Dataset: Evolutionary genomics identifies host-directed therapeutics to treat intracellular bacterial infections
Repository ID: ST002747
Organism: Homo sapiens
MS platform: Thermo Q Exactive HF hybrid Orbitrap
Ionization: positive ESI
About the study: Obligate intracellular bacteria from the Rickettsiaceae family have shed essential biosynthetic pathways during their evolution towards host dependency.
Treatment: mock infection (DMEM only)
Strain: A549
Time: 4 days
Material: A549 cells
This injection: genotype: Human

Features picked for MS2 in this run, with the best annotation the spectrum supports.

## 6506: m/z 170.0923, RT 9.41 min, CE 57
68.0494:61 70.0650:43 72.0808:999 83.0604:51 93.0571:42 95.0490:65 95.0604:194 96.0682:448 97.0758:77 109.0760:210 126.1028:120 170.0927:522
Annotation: C7H12N3O2+; most likely C7H11N3O2 as [M+H]+. No structure assigned. Likely class: Carboxylic acids and derivatives.
Assigned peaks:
170.0927 C7H12N3O2+ precursor
126.1028 C6H12N3+ (loss of CO2)
109.0760 C6H9N2+ (loss of CH3NO2)
97.0758 C5H9N2+ (loss of C2H3NO2)
95.0604 C5H7N2+ (loss of C2H5NO2)
95.0490 C6H7O+ (loss of CH5N3O)
83.0604 C4H7N2+ (loss of C3H5NO2)
72.0808 C4H10N+ (loss of C3H2N2O2)
70.0650 C4H8N+ (loss of C3H4N2O2)
68.0494 C4H6N+ (loss of C3H6N2O2)
Structure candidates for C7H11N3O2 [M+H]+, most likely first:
3-methylhistidine, Cn1cncc1CC(N)C(=O)O (0.45)
1-Methyl-L-histidine, Cn1cnc(CC(N)C(=O)O)c1 (0.04)
something else (0.51)

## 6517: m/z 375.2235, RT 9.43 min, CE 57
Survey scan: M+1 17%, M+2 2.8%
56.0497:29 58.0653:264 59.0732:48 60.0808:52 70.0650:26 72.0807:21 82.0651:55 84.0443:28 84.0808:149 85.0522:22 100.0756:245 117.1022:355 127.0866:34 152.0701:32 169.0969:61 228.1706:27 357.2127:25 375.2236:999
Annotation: Best ion formula, uncertain: C16H31N4O6+.
Assigned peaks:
375.2236 C16H31N4O6+ precursor
357.2127 C16H29N4O5+ (loss of H2O)
228.1706 C11H22N3O2+ (loss of C5H9NO4)
169.0969 C8H13N2O2+
152.0701 C8H10NO2+
127.0866 C6H11N2O+
117.1022 C5H13N2O+
100.0756 C5H10NO+
84.0808 C5H10N+
84.0443 C4H6NO+
82.0651 C5H8N+
72.0807 C4H10N+
70.0650 C4H8N+
60.0808 C3H10N+
58.0653 C3H8N+
56.0497 C3H6N+

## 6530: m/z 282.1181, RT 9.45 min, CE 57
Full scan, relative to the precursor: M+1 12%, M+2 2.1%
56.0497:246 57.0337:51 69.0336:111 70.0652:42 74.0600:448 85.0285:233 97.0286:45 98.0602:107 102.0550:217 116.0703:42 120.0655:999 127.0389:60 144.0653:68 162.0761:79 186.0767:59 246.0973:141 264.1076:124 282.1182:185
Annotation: C10H20NO8+; most likely C10H19NO8 as [M+H]+. No structure assigned. Likely class: Carboxylic acids and derivatives.
Assigned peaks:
282.1182 C10H20NO8+ precursor
264.1076 C10H18NO7+ (loss of H2O)
246.0973 C10H16NO6+ (loss of 2 H2O)
186.0767 C8H12NO4+ (loss of C2H8O4)
162.0761 C6H12NO4+ (loss of C4H8O4)
144.0653 C6H10NO3+ (loss of C4H10O5)
127.0389 C6H7O3+ (loss of C4H13NO5)
120.0655 C4H10NO3+ (loss of C6H10O5)
116.0703 C5H10NO2+ (loss of C5H10O6)
102.0550 C4H8NO2+ (loss of C6H12O6)
98.0602 C5H8NO+ (loss of C5H12O7)
97.0286 C5H5O2+ (loss of C5H15NO6)
85.0285 C4H5O2+ (loss of C6H15NO6)
74.0600 C3H8NO+
70.0652 C4H8N+
69.0336 C4H5O+
57.0337 C3H5O+
56.0497 C3H6N+
Structure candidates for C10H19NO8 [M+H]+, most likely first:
CC(O)C(NC1(CO)OC(CO)C(O)C1O)C(=O)O (0.18)
CC(O)C(NC1OC(CO)C(O)C(O)C1O)C(=O)O (0.15)
CC(OCC1OC(O)C(O)C(O)C1O)C(N)C(=O)O (0.06)
O-(alpha-mannosyl)-threonine, CC(OC1OC(CO)C(O)C(O)C1O)C(N)C(=O)O (0.05)
something else (0.56)

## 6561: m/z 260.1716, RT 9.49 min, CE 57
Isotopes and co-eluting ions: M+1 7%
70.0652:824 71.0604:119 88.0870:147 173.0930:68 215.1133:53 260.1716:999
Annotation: C10H22N5O3+; most likely C10H21N5O3 as [M+H]+. No structure assigned. Likely class: Carboxylic acids and derivatives.
Assigned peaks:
260.1716 C10H22N5O3+ precursor
215.1133 C8H15N4O3+ (loss of C2H7N)
173.0930 C7H13N2O3+ (loss of C3H9N3)
88.0870 C3H10N3+ (loss of C7H12N2O3)
71.0604 C3H7N2+ (loss of C7H15N3O3)
70.0652 C4H8N+ (loss of C6H14N4O3)
Structure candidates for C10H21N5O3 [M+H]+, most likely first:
CN(C)C(=N)NCCCC(N)C(=O)NCC(=O)O (in silico) (0.22)
something else (0.78)

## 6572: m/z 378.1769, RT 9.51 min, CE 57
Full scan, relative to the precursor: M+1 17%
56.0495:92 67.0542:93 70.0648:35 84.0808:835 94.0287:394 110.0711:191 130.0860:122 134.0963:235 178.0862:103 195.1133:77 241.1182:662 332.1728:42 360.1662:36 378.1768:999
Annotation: Level 4: C17H23N5O5 | [M+H]+.
Assigned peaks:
378.1768 C17H24N5O5+ precursor
360.1662 C17H22N5O4+ (loss of H2O)
241.1182 C11H17N2O4+ (loss of C6H7N3O)
195.1133 C10H15N2O2+ (loss of C7H9N3O3)
178.0862 C10H12NO2+
134.0963 C9H12N+
130.0860 C6H12NO2+
110.0711 C5H8N3+
94.0287 C5H4NO+
84.0808 C5H10N+
70.0648 C4H8N+
67.0542 C5H7+
56.0495 C3H6N+
